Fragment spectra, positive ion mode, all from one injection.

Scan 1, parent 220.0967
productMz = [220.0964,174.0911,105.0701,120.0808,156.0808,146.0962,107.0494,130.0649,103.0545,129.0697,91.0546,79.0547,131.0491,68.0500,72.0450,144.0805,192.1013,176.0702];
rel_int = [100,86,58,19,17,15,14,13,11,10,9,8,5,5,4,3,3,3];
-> The ion is C12H14NO3+. Likely class: Carboxylic acids and derivatives. RT = 5.5 min.
Peak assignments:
- m/z 68.0500 C4H6N+
- m/z 72.0450 C3H6NO+
- m/z 79.0547 C6H7+
- m/z 91.0546 C7H7+
- m/z 103.0545 C8H7+
- m/z 105.0701 C8H9+
- m/z 107.0494 C7H7O+
- m/z 120.0808 C8H10N+
- m/z 129.0697 C10H9+
- m/z 130.0649 C9H8N+
- m/z 131.0491 C9H7O+
- m/z 146.0962 C10H12N+
- m/z 156.0808 C11H10N+
- m/z 174.0911 C11H12NO+
- m/z 220.0964 precursor

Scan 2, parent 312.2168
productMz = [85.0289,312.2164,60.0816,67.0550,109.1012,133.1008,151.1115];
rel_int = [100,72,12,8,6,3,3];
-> CAR 10:2, C17H29NO4, [M+H]+; acylcarnitine by its class-specific fragments. RT = 5.8 min.
Peak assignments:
- m/z 60.0816 C3H10N+
- m/z 67.0550 C5H7+
- m/z 85.0289 C4H5O2+
- m/z 109.1012 C8H13+
- m/z 312.2164 precursor

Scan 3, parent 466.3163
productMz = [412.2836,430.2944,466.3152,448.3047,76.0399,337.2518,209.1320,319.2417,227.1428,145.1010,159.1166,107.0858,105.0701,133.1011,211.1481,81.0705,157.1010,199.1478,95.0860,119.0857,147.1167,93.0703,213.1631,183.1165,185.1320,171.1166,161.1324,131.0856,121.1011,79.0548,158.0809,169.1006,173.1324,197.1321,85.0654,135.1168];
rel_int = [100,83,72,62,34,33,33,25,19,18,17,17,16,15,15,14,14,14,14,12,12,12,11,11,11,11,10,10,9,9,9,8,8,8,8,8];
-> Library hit: glycocholic acid; C26H43NO6; [M+H]+; CC(CCC(=O)NCC(=O)O)C1CCC2C3C(O)CC4CC(O)CCC4(C)C3CC(O)C12C. No standard was run, so an isomer is possible. RT = 5.9 min.
Peak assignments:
- m/z 76.0399 C2H6NO2+
- m/z 79.0548 C6H7+
- m/z 81.0705 C6H9+
- m/z 85.0654 C5H9O+
- m/z 93.0703 C7H9+
- m/z 95.0860 C7H11+
- m/z 105.0701 C8H9+
- m/z 107.0858 C8H11+
- m/z 119.0857 C9H11+
- m/z 121.1011 C9H13+
- m/z 131.0856 C10H11+
- m/z 133.1011 C10H13+
- m/z 135.1168 C10H15+
- m/z 145.1010 C11H13+
- m/z 147.1167 C11H15+
- m/z 157.1010 C12H13+
- m/z 158.0809 C7H12NO3+ (*C(C)CCC(=O)NCC(=O)O)
- m/z 159.1166 C12H15+
- m/z 161.1324 C12H17+
- m/z 171.1166 C13H15+
- m/z 173.1324 C13H17+
- m/z 183.1165 C14H15+
- m/z 185.1320 C14H17+
- m/z 197.1321 C15H17+
- m/z 199.1478 C15H19+
- m/z 209.1320 C16H17+
- m/z 211.1481 C16H19+
- m/z 227.1428 C16H19O+
- m/z 412.2836 C23H40O6+•
- m/z 466.3152 precursor

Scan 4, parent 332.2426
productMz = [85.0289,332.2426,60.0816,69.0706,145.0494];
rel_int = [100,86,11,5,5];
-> Level 3: CAR 10:0;O | C17H33NO5 | [M+H]+. Only the carbons, unsaturation and extra oxygens of the chain are known. RT = 5.7 min.
Peak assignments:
- m/z 60.0816 C3H10N+
- m/z 69.0706 C5H9+
- m/z 85.0289 C4H5O2+
- m/z 145.0494 C6H9O4+
- m/z 332.2426 precursor

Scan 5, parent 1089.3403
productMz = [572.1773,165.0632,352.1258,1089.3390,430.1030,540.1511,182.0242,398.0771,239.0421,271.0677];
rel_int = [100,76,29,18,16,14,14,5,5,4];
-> No confident match or formula. RT = 6.1 min

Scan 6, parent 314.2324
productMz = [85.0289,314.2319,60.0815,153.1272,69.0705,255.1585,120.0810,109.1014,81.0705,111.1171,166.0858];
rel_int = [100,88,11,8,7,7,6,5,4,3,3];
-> acylcarnitine; CAR 10:1; C17H31NO4; [M+H]+. The chain is known only by its carbons and double bonds. RT = 5.8 min.
Peak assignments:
- m/z 60.0815 C3H10N+
- m/z 69.0705 C5H9+
- m/z 85.0289 C4H5O2+
- m/z 109.1014 C8H13+
- m/z 120.0810 C8H10N+
- m/z 153.1272 C10H17O+
- m/z 314.2319 precursor

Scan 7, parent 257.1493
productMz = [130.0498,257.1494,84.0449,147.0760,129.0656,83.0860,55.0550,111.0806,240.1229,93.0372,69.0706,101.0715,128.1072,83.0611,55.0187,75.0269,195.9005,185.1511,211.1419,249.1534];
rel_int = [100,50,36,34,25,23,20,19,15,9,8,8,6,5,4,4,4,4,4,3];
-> Likely formula C12H20N2O4 ([M+H]+, ion C12H21N2O4+). RT = 5.4 min.
Candidates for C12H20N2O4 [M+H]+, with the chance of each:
- N(2)-[(2E)-3-methylhex-2-enoyl]-glutamine, CCCC(C)=CC(=O)NC(CCC(N)=O)C(=O)O 17%
- 5-amino-2-(hept-2-enoylamino)-5-oxopentanoic acid, CCCCC=CC(=O)NC(CCC(N)=O)C(=O)O (in silico) 6%
- other 77%
Peak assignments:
- m/z 55.0187 C3H3O+
- m/z 55.0550 C4H7+
- m/z 69.0706 C5H9+
- m/z 83.0611 C4H7N2+
- m/z 83.0860 C6H11+
- m/z 84.0449 C4H6NO+
- m/z 101.0715 C4H9N2O+
- m/z 111.0806 C7H11O+
- m/z 128.1072 C7H14NO+
- m/z 129.0656 C5H9N2O2+
- m/z 130.0498 C5H8NO3+
- m/z 147.0760 C5H11N2O3+
- m/z 240.1229 C12H18NO4+
- m/z 257.1494 precursor

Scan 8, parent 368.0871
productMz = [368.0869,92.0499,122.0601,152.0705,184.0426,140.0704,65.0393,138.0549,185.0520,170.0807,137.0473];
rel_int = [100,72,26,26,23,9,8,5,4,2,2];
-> C16H15F2N3O3S, seen as [M+H]+. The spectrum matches Pantoprazole sulfide, COc1ccnc(CSc2nc3cc(OC(F)F)ccc3[nH]2)c1OC (MSI level 2). RT = 5.7 min.
Peak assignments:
- m/z 122.0601 C7H8NO+
- m/z 138.0549 C7H8NO2+ (*c1nccc(OC)c1OC)
- m/z 152.0705 C8H10NO2+ (*Cc1nccc(OC)c1OC)
- m/z 184.0426 C8H10NO2S+ (*SCc1nccc(OC)c1OC)
- m/z 368.0869 precursor

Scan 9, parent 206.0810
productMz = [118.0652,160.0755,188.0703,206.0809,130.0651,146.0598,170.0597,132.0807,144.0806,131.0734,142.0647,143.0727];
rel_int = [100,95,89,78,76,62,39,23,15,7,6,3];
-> [M+H]+ of Indolelactic acid (C11H11NO3); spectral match. O=C(O)C(O)Cc1c[nH]c2ccccc12. RT = 5.6 min.
Peak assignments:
- m/z 118.0652 C8H8N+ (*c1c[nH]c2ccccc12)
- m/z 130.0651 C9H8N+ indolylmethyl (quinolinium)
- m/z 132.0807 C9H10N+ (*Cc1c[nH]c2ccccc12)
- m/z 142.0647 C10H8N+
- m/z 144.0806 C10H10N+
- m/z 146.0598 C9H8NO+
- m/z 160.0755 C10H10NO+
- m/z 170.0597 C11H8NO+
- m/z 188.0703 C11H10NO2+
- m/z 206.0809 precursor

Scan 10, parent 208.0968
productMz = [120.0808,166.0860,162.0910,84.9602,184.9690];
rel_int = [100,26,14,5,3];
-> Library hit: N-acetylphenylalanine; C11H13NO3; [M+H]+; CC(=O)NC(Cc1ccccc1)C(=O)O. RT = 5.5 min.
Peak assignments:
- m/z 120.0808 C8H10N+ phenylalanine immonium
- m/z 162.0910 C10H12NO+
- m/z 166.0860 C9H12NO2+

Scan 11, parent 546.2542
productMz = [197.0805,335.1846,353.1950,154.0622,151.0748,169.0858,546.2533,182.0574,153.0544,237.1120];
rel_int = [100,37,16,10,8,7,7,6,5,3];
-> Likely formula C25H36O12 ([M+NH4]+, ion C25H40NO12+). RT = 5.9 min.
Peak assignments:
- m/z 151.0748 C9H11O2+
- m/z 153.0544 C8H9O3+
- m/z 154.0622 C8H10O3+•
- m/z 169.0858 C9H13O3+
- m/z 197.0805 C10H13O4+
- m/z 546.2533 precursor

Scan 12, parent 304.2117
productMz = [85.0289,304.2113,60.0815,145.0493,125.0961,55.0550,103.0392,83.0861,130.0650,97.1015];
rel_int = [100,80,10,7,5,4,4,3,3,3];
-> CAR 8:0;O, C15H29NO5, [M+H]+; acylcarnitine by its class-specific fragments. RT = 5.2 min.
Peak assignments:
- m/z 60.0815 C3H10N+
- m/z 85.0289 C4H5O2+
- m/z 125.0961 C8H13O+
- m/z 145.0493 C6H9O4+
- m/z 304.2113 precursor

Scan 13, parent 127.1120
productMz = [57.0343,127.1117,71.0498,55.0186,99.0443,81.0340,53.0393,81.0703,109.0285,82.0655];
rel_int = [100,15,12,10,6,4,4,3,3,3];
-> Likely formula C8H14O ([M+H]+, ion C8H15O+). RT = 5.8 min.
Candidates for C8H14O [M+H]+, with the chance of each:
- octenal, CCCCCC=CC=O 46%
- Oct-1-en-3-one, C=CC(=O)CCCCC 20%
- 5-methylhept-1-en-3-one, C=CC(=O)CC(C)CC 4%
- other 30%
Peak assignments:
- m/z 55.0186 C3H3O+
- m/z 57.0343 C3H5O+
- m/z 71.0498 C4H7O+
- m/z 127.1117 precursor

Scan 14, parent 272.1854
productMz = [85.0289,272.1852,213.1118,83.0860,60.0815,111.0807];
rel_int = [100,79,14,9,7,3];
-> Fragments are those of a acylcarnitine. Mass fits CAR 7:1, C14H25NO4, as [M+H]+. RT = 5.2 min.
Peak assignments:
- m/z 60.0815 C3H10N+
- m/z 83.0860 C6H11+
- m/z 85.0289 C4H5O2+
- m/z 213.1118 C11H17O4+
- m/z 272.1852 precursor

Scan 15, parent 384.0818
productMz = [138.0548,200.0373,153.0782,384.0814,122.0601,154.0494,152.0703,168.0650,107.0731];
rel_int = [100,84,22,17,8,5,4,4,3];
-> Pantoprazole, C16H15F2N3O4S, [M+H]+, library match (level 2). SMILES c1cc(OC)c(OC)c(C[S+]([O-])c2nc3cc(OC(F)F)ccc3[nH]2)n1. RT = 5.6 min.
Peak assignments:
- m/z 122.0601 C7H8NO+
- m/z 138.0548 C7H8NO2+ (*c1nccc(OC)c1OC)
- m/z 152.0703 C8H10NO2+ (*Cc1nccc(OC)c1OC)
- m/z 153.0782 C8H11NO2+•
- m/z 384.0814 precursor

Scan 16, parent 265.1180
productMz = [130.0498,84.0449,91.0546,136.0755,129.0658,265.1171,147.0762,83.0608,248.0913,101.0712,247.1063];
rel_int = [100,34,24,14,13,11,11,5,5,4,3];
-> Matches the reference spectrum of Phenylacetylglutamine. Formula C13H16N2O4, ion [M+H]+, structure C(CC(NC(=O)Cc1ccccc1)C(=O)O)C(N)=O. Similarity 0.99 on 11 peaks. RT = 5.2 min.
Peak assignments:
- m/z 83.0608 C4H7N2+
- m/z 84.0449 C4H6NO+
- m/z 91.0546 C7H7+ benzyl/tropylium
- m/z 101.0712 C4H9N2O+
- m/z 129.0658 C5H9N2O2+
- m/z 130.0498 C5H8NO3+ (*C(CCC(N)=O)C(=O)O)
- m/z 136.0755 C8H10NO+ (*NC(=O)Cc1ccccc1)
- m/z 147.0762 C5H11N2O3+ (*NC(CCC(N)=O)C(=O)O)
- m/z 265.1171 precursor

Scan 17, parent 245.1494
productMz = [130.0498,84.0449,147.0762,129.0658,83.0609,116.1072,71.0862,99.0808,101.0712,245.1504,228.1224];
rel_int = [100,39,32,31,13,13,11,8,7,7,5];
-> C11H20N2O4, [M+H]+, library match (level 2). SMILES CCCCCC(=O)NC(CCC(N)=O)C(=O)O A positional isomer or stereoisomer could give the same spectrum. RT = 5.3 min.
Peak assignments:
- m/z 71.0862 C5H11+ (*CCCCC)
- m/z 83.0609 C4H7N2+
- m/z 84.0449 C4H6NO+
- m/z 99.0808 C6H11O+ (*C(=O)CCCCC)
- m/z 101.0712 C4H9N2O+
- m/z 116.1072 C6H14NO+ (*NC(=O)CCCCC)
- m/z 129.0658 C5H9N2O2+
- m/z 130.0498 C5H8NO3+ (*C(CCC(N)=O)C(=O)O)
- m/z 147.0762 C5H11N2O3+ (*NC(CCC(N)=O)C(=O)O)
- m/z 245.1504 precursor

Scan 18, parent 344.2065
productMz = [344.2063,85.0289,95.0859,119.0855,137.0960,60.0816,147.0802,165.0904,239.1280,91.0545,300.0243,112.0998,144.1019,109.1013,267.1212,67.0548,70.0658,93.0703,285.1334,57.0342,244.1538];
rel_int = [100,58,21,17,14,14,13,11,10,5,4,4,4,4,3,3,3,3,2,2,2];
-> CAR 10:2;O2, C17H29NO6, [M+H]+; acylcarnitine by its class-specific fragments. RT = 5.2 min.
Peak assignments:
- m/z 60.0816 C3H10N+
- m/z 67.0548 C5H7+
- m/z 70.0658 C4H8N+
- m/z 85.0289 C4H5O2+
- m/z 91.0545 C7H7+
- m/z 93.0703 C7H9+
- m/z 95.0859 C7H11+
- m/z 109.1013 C8H13+
- m/z 119.0855 C9H11+
- m/z 137.0960 C9H13O+
- m/z 144.1019 C7H14NO2+
- m/z 147.0802 C10H11O+
- m/z 239.1280 C13H19O4+
- m/z 344.2063 precursor

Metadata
Sample origin: Homo sapiens
Study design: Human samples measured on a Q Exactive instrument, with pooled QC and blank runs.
Method: Q Exactive
Data set: data grenoble-08-06-2020-blabla
Repository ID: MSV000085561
